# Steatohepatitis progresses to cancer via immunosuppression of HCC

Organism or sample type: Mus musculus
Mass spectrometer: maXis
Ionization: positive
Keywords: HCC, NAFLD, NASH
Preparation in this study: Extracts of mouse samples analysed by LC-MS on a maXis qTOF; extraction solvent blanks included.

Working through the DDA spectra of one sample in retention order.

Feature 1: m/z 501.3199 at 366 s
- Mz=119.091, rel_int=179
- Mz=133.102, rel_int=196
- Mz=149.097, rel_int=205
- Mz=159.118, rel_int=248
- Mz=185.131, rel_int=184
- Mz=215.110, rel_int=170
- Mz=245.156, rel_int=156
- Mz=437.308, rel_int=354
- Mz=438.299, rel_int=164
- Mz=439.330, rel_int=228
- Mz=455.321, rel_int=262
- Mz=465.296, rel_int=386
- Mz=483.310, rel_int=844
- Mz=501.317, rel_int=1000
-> The ion is C30H45O6+.
Fragment ions: 133.102 C10H13+; 149.097 C10H13O+; 159.118 C12H15+; 185.131 C14H17+; 245.156 C16H21O2+; 437.308 C29H41O3+; 465.296 C30H41O4+; 483.310 C30H43O5+

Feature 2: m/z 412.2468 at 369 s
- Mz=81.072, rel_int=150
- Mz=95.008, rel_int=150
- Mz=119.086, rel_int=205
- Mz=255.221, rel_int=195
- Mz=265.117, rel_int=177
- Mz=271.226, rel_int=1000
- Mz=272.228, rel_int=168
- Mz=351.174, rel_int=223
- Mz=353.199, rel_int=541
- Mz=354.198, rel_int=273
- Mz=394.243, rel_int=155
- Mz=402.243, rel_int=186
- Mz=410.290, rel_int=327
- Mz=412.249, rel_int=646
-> Fragments are those of a lysophosphatidylethanolamine. Mass fits LPE 13:0, C18H38NO7P, as [M+H]+.
Fragment ions: 119.086 C9H11+; 271.226 C16H31O3+; 412.249 C18H39NO7P+ precursor

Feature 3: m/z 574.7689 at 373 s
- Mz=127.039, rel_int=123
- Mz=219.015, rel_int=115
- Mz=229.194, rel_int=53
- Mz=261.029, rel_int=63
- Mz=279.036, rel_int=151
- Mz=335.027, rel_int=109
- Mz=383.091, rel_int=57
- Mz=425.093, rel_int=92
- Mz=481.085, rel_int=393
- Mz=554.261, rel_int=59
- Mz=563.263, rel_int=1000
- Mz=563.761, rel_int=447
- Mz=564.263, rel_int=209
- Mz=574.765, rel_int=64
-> No annotation.

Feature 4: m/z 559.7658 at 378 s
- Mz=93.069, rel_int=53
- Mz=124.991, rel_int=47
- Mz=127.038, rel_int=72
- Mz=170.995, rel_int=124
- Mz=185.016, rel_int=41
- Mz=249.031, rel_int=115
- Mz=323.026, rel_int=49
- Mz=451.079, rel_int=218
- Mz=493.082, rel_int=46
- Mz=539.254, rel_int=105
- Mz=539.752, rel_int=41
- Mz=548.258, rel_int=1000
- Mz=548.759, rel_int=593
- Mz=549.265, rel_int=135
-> Unassigned.

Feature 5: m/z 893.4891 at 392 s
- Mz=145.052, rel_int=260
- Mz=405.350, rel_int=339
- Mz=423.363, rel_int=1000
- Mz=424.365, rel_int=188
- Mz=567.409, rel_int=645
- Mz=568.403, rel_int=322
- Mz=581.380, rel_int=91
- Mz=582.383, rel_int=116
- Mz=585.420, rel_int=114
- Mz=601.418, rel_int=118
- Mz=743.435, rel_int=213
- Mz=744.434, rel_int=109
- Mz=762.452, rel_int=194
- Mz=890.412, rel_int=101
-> The ion is C47H73O16+.
Fragment ions: 405.350 C30H45+; 423.363 C30H47O+; 581.380 C36H53O6+; 601.418 C29H61O12+
Structure candidates for C47H72O16 [M+H]+, most likely first: Soyasaponin gamma-A, CC1=C(O)C(=O)CC(OC2CC(C)(C)CC3C4=CCC5C6(C)CCC(OC7OC(C(=O)O)C(O)C(O)C7OC7OCC(O)C(O)C7O)C(C)(CO)C6CCC5(C)C4(C)CCC23C)O1 (38%); none of these (62%)

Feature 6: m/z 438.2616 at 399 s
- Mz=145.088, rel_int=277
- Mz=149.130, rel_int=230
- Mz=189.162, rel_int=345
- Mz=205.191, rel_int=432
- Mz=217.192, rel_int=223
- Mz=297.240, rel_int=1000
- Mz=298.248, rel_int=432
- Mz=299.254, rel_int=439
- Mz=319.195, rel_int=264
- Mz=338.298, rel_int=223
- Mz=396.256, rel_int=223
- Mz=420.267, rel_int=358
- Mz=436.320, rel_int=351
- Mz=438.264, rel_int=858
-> Lipid: LPE 15:1 (C20H40NO7P, [M+H]+).
Fragment ions: 189.162 C14H21+; 297.240 C18H33O3+; 438.264 C20H41NO7P+ precursor

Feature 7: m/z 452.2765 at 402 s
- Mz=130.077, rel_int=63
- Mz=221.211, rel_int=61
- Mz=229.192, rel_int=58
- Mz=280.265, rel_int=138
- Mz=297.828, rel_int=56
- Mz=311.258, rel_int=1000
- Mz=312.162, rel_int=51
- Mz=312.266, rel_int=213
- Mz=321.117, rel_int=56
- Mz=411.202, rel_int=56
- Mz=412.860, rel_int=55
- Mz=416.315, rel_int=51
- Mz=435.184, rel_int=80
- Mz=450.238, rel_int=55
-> Level 3: LPE 16:1 | C21H42NO7P | [M+H]+.
Fragment ions: 280.265 C18H34NO+; 311.258 C19H35O3+

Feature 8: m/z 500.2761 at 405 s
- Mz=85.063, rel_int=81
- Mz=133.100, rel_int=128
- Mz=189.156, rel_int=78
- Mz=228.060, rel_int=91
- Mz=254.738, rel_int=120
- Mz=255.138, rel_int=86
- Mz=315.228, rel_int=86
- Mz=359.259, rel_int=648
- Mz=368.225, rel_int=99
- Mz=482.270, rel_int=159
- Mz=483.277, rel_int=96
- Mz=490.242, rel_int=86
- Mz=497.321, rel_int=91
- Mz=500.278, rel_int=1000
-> Fragments are those of a lysophosphatidylethanolamine. Mass fits LPE 20:5, C25H42NO7P, as [M+H]+.
Fragment ions: 133.100 C10H13+; 315.228 C21H31O2+; 359.259 C23H35O3+; 368.225 C23H30NO3+; 482.270 C25H41NO6P+; 500.278 C25H43NO7P+ precursor

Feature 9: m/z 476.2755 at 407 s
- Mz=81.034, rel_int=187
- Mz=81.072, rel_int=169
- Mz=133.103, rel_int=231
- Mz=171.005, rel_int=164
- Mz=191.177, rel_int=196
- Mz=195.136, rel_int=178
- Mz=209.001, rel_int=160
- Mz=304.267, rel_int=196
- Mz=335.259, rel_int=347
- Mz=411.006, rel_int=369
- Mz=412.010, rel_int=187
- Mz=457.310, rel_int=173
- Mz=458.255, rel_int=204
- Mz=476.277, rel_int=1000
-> Lipid: LPE 18:3 (C23H42NO7P, [M+H]+).
Fragment ions: 81.034 C5H5O+; 171.005 C3H8O6P+; 209.001 C9H6O4P+; 335.259 C21H35O3+; 476.277 C23H43NO7P+ precursor

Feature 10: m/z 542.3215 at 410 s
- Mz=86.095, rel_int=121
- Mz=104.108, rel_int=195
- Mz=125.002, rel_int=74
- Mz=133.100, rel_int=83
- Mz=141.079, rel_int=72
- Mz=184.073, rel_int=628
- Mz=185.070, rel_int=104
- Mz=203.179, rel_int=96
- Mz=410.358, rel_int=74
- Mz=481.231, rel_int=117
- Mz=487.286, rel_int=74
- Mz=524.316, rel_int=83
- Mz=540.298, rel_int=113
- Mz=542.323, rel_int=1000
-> Fragments are those of a lysophosphatidylcholine. Mass fits LPC 20:5, C28H48NO7P, as [M+H]+. Double-bond position and branching are not determined.
Fragment ions: 86.095 C5H12N+; 104.108 C5H14NO+; 133.100 C10H13+; 184.073 C5H15NO4P+; 203.179 C15H23+; 524.316 C28H47NO6P+; 542.323 C28H49NO7P+ precursor

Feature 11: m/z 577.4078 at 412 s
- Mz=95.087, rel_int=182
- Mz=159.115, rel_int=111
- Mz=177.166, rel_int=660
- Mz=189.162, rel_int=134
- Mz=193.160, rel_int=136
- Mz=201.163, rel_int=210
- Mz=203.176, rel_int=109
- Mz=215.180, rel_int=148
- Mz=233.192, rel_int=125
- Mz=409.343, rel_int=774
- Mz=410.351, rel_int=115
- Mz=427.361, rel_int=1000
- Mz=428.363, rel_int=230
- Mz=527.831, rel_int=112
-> The ion is C34H57O7+.
Fragment ions: 95.087 C7H11+; 159.115 C12H15+; 189.162 C14H21+; 193.160 C13H21O+; 201.163 C15H21+; 215.180 C16H23+; 233.192 C16H25O+; 409.343 C29H45O+; 427.361 C29H47O2+

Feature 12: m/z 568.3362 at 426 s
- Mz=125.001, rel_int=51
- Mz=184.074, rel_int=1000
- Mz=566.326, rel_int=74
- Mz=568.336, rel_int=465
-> The ion is C30H51NO7P+. Class: Glycerophospholipids.
Fragment ions: 125.001 C2H6O4P+; 568.336 C30H51NO7P+ precursor

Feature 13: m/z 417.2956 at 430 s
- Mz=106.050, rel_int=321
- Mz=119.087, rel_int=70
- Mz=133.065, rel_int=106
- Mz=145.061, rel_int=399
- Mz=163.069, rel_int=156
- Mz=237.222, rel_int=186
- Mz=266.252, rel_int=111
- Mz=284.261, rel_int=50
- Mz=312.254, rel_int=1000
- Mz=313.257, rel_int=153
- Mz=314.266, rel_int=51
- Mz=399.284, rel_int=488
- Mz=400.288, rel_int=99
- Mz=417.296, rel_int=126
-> Likely formula C21H40N2O6 ([M+H]+, ion C21H41N2O6+). Class: Carboxylic acids and derivatives.
Fragment ions: 106.050 C3H8NO3+; 119.087 C9H11+; 133.065 C9H9O+; 145.061 C5H9N2O3+; 237.222 C16H29O+; 312.254 C18H34NO3+; 314.266 C18H36NO3+; 399.284 C21H39N2O5+; 417.296 C21H41N2O6+ precursor
Structure candidates for C21H40N2O6 [M+H]+, most likely first: CCCCCCCCCCCCCC(O)CC(=O)NCC(=O)NC(CO)C(=O)O (in silico) (20%); CC(C)CCCCCCCCCCC(O)CC(=O)NCC(=O)NC(CO)C(=O)O (in silico) (4%); none of these (76%)

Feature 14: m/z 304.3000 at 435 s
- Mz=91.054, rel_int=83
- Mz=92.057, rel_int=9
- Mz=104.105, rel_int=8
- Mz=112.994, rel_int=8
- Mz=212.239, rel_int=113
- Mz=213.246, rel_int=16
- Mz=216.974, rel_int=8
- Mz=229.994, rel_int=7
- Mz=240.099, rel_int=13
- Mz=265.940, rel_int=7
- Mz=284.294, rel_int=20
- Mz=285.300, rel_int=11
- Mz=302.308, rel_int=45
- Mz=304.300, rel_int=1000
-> Benzododecinium, CCCCCCCCCCCC[N+](C)(C)Cc1ccccc1 or a close isomer (C21H38N, [M]+). Class: Benzene and substituted derivatives.
Fragment ions: 91.054 C7H7+; 212.239 C14H30N+; 304.300 C21H38N+ precursor
Structure candidates for C21H38N [M]+, most likely first: Benzododecinium, CCCCCCCCCCCC[N+](C)(C)Cc1ccccc1 (96%); none of these (4%)

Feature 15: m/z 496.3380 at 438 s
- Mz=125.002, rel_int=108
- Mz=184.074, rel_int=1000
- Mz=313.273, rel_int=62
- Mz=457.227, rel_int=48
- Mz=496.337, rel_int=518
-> The ion is C24H51NO7P+. Class: Glycerophospholipids.
Fragment ions: 313.273 C19H37O3+; 496.337 C24H51NO7P+ precursor

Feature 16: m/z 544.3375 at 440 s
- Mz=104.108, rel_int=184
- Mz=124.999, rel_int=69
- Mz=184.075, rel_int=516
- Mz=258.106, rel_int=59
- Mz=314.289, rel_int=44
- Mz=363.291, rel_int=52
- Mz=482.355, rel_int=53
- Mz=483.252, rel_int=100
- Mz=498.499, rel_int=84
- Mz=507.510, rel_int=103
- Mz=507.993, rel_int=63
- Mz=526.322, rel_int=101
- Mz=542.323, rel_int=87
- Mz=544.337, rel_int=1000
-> [M+H]+ of LPC 20:4, C28H50NO7P (rule-based lipid annotation). Double-bond position and branching are not determined.
Fragment ions: 104.108 C5H14NO+; 124.999 C2H6O4P+; 363.291 C23H39O3+; 544.337 C28H51NO7P+ precursor

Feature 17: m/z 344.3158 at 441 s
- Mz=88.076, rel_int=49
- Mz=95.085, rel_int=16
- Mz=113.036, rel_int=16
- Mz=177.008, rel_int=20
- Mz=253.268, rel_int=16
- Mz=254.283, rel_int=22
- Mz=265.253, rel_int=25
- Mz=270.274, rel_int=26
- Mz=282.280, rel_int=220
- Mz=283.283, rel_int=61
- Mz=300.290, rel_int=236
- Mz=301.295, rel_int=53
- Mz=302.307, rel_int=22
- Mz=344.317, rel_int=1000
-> The ion is C20H42NO3+.
Fragment ions: 88.076 C4H10NO+; 95.085 C7H11+; 254.283 C17H36N+; 265.253 C18H33O+; 282.280 C18H36NO+; 300.290 C18H38NO2+; 302.307 C18H40NO2+; 344.317 C20H42NO3+ precursor
Structure candidates for C20H41NO3 [M+H]+, most likely first: 4-(hydroxymethyl)-2-methyl-6-tetradecyl-1,3-oxazinan-5-ol, CCCCCCCCCCCCCCC1OC(C)NC(CO)C1O (10%); none of these (90%)

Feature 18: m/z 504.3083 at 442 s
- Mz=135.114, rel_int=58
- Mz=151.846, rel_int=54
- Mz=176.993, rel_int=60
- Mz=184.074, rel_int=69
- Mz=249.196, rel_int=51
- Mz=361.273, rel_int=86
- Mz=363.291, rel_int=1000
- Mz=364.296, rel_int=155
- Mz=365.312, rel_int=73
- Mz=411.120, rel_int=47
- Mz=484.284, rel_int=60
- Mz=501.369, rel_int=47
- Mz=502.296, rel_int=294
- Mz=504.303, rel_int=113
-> The ion is C25H47NO7P+. Class: Glycerophospholipids.
Fragment ions: 176.993 C5H6O5P+; 361.273 C23H37O3+; 363.291 C23H39O3+; 504.303 C25H47NO7P+ precursor

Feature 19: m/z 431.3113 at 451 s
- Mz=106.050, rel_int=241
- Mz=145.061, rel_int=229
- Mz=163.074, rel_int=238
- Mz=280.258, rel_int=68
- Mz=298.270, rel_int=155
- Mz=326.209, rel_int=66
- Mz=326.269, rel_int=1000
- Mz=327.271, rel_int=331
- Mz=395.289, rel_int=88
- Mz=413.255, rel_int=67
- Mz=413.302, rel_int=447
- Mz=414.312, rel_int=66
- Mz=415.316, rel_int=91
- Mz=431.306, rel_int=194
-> Likely formula C22H42N2O6 ([M+H]+, ion C22H43N2O6+). Class: Carboxylic acids and derivatives.
Fragment ions: 106.050 C3H8NO3+; 145.061 C5H9N2O3+; 163.074 C10H11O2+; 326.269 C19H36NO3+; 395.289 C22H39N2O4+; 413.302 C22H41N2O5+; 431.306 C22H43N2O6+ precursor
Structure candidates for C22H42N2O6 [M+H]+, most likely first: N-3-hydroxy-13-methyl-hexadecanoyl glycyl-serine, CC(C)CCCCCCCCCCCC(O)CC(=O)NCC(=O)NC(CO)C(=O)O (46%); CCCCCCCCCCCCCCC(O)CC(=O)NCC(=O)NC(CO)C(=O)O (in silico) (4%); none of these (50%)

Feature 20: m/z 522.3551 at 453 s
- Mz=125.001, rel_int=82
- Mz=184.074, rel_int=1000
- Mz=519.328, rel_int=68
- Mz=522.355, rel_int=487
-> The ion is C26H53NO7P+. Class: Glycerophospholipids.
Fragment ions: 125.001 C2H6O4P+; 522.355 C26H53NO7P+ precursor

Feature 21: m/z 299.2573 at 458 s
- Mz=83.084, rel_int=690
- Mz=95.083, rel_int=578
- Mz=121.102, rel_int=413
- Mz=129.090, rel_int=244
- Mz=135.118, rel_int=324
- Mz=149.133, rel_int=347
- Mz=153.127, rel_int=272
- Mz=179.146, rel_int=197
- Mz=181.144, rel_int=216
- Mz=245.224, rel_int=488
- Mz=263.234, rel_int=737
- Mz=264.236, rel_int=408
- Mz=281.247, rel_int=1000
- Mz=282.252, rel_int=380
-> The ion is C18H35O3+.
Fragment ions: 83.084 C6H11+; 121.102 C9H13+; 129.090 C7H13O2+; 135.118 C10H15+; 149.133 C11H17+; 153.127 C10H17O+; 245.224 C18H29+; 263.234 C18H31O+; 281.247 C18H33O2+

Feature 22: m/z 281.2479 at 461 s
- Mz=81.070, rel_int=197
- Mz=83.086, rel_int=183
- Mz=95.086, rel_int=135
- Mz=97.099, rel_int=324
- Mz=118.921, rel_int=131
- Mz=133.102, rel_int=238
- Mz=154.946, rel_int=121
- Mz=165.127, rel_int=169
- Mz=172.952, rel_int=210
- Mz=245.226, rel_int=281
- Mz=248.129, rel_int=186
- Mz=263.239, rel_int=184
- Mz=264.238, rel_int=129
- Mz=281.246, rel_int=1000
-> The ion is C18H33O2+.
Fragment ions: 81.070 C6H9+; 83.086 C6H11+; 95.086 C7H11+; 97.099 C7H13+; 133.102 C10H13+; 165.127 C11H17O+; 245.226 C18H29+; 263.239 C18H31O+; 281.246 C18H33O2+ precursor

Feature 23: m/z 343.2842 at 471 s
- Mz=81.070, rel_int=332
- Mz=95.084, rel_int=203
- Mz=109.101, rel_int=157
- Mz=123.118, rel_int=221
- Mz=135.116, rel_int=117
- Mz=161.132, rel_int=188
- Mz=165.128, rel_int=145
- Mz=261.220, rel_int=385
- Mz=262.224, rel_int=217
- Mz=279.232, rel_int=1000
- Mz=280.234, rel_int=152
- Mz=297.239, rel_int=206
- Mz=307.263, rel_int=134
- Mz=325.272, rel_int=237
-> Likely formula C20H38O4 ([M+H]+, ion C20H39O4+). Class: Fatty Acyls.
Fragment ions: 81.070 C6H9+; 109.101 C8H13+; 123.118 C9H15+; 135.116 C10H15+; 161.132 C12H17+; 165.128 C11H17O+; 261.220 C18H29O+; 279.232 C18H31O2+; 297.239 C18H33O3+; 307.263 C20H35O2+; 325.272 C20H37O3+

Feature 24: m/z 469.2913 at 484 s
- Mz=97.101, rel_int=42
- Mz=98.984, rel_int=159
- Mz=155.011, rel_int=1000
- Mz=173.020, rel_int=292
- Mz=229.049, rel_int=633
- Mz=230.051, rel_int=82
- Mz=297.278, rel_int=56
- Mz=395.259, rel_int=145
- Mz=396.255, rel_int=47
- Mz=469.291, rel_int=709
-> Lipid LPG O-16:1 (C22H45O8P, [M+H]+); chains and positions are not fixed.
Fragment ions: 97.101 C7H13+; 98.984 H4O4P+; 173.020 C3H10O6P+; 297.278 C19H37O2+; 395.259 C19H40O6P+; 469.291 C22H46O8P+ precursor

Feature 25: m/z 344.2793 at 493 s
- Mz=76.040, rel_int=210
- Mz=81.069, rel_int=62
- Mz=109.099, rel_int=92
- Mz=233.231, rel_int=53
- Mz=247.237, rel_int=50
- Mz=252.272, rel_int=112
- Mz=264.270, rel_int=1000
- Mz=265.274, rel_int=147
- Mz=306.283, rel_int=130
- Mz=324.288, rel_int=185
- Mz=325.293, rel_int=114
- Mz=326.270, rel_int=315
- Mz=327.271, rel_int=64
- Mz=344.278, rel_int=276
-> The ion is C19H38NO4+.
Fragment ions: 76.040 C2H6NO2+; 81.069 C6H9+; 264.270 C18H34N+; 326.270 C19H36NO3+; 344.278 C19H38NO4+ precursor

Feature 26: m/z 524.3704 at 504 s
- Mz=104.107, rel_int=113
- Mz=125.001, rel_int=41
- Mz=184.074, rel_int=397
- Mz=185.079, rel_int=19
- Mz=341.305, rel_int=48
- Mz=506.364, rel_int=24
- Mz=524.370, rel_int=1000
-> LPC 18:0, C26H54NO7P, [M+H]+; lysophosphatidylcholine by its class-specific fragments.
Fragment ions: 104.107 C5H14NO+; 125.001 C2H6O4P+; 341.305 C21H41O3+; 506.364 C26H53NO6P+; 524.370 C26H55NO7P+ precursor

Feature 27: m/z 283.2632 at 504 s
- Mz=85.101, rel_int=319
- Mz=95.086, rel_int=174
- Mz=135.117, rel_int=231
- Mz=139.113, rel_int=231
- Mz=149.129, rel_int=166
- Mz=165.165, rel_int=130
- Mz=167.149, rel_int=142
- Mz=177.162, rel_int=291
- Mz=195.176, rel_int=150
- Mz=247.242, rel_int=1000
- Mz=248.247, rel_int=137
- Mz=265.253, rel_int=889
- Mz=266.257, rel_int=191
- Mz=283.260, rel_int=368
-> The ion is C18H35O2+. Class: Fatty Acyls.
Fragment ions: 85.101 C6H13+; 95.086 C7H11+; 135.117 C10H15+; 139.113 C9H15O+; 165.165 C12H21+; 195.176 C13H23O+; 247.242 C18H31+; 265.253 C18H33O+; 283.260 C18H35O2+ precursor

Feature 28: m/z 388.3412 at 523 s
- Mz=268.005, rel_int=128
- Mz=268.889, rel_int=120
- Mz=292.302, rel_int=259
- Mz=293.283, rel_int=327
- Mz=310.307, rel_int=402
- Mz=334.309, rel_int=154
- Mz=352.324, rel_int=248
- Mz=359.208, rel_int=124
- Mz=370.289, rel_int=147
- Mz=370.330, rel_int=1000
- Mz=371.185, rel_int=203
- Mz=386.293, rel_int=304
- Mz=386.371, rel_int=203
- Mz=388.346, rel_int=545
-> The ion is C22H46NO4+.
Fragment ions: 292.302 C20H38N+; 293.283 C20H37O+; 310.307 C20H40NO+; 334.309 C22H40NO+; 352.324 C22H42NO2+; 370.330 C22H44NO3+; 388.346 C22H46NO4+ precursor

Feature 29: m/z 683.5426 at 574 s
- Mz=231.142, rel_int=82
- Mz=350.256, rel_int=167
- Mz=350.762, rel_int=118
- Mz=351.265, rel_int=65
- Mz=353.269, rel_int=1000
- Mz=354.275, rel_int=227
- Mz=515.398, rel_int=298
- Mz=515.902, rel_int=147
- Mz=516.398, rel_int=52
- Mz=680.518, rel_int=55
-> The ion is C38H76NaO8+.
Fragment ions: 515.398 C29H55O7+

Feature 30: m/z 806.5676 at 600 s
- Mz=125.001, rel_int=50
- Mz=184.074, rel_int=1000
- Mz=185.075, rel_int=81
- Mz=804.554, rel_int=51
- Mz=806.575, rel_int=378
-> Fragments are those of a phosphatidylcholine. Mass fits PC 38:6, C46H80NO8P, as [M+H]+.
Fragment ions: 125.001 C2H6O4P+; 806.575 C46H81NO8P+ precursor
